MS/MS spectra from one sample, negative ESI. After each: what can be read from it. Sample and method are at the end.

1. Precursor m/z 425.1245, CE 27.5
{"mz_values": [219.0663, 223.0612, 208.0378, 175.0765, 193.0144, 201.0560, 107.0504, 165.0193, 180.0429, 407.1859, 157.0659, 195.0664, 227.1082, 79.0553, 220.0695, 159.0449, 225.0921, 123.0092], "intensity_values": [100, 93, 57, 48, 38, 28, 27, 16, 13, 13, 12, 9, 6, 5, 5, 5, 5, 5], "ann": ["C12H11O4-", "C11H11O5-", "C10H8O5-•", "C11H11O2-", "C9H5O5-", "C12H9O3-", "C7H7O-", "C8H5O4-", "C9H8O4-•", "", "C11H9O-", "C10H11O4-", "C15H15O2- (loss of C8H6O6)", "C6H7-", "", "C10H7O2-", "C15H13O2-", ""]}
ID: The ion is C23H21O8-.

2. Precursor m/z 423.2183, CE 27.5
{"mz_values": [423.2181, 295.1342, 364.2048, 204.0794, 379.2285, 408.1948, 273.1502, 241.0871, 240.0791, 225.0920, 253.0870, 149.0247, 296.1379, 151.0404, 242.0949, 317.1415, 267.1394, 150.0319], "intensity_values": [100, 65, 38, 19, 14, 12, 12, 12, 10, 10, 9, 9, 7, 7, 6, 5, 5, 5], "ann": ["C26H31O5- (precursor)", "C19H19O3- (loss of C7H12O2)", "C24H28O3-•", "C12H12O3-•", "C25H31O3- (loss of CO2)", "C25H28O5-•", "C17H21O3- (loss of C9H10O2)", "C15H13O3- (loss of C11H18O2)", "C15H12O3-•", "C15H13O2- (loss of C11H18O3)", "C16H13O3- (loss of C10H18O2)", "C8H5O3-", "", "C8H7O3-", "", "", "C18H19O2- (loss of C8H12O3)", ""]}
ID: Tentative composition C26H31O5-.

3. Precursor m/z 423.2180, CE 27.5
{"mz_values": [423.2184, 225.0923, 379.2281, 323.2017, 226.0972, 380.2310, 361.2173, 241.1239, 149.0610, 272.1057, 239.1081, 237.0926, 265.1234, 324.2037, 379.1794], "intensity_values": [100, 64, 30, 15, 6, 4, 4, 3, 3, 3, 2, 2, 2, 1, 1], "ann": ["C26H31O5- (precursor)", "C15H13O2- (loss of C11H18O3)", "C25H31O3- (loss of CO2)", "C22H27O2- (loss of C4H4O3)", "", "", "C25H29O2- (loss of CH2O3)", "C16H17O2- (loss of C10H14O3)", "C9H9O2-", "", "", "", "", "", ""]}
ID: The ion is C26H31O5-.

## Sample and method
Organism listed for the study: Amorpha fruticosa
MS platform: Q Exactive
Study: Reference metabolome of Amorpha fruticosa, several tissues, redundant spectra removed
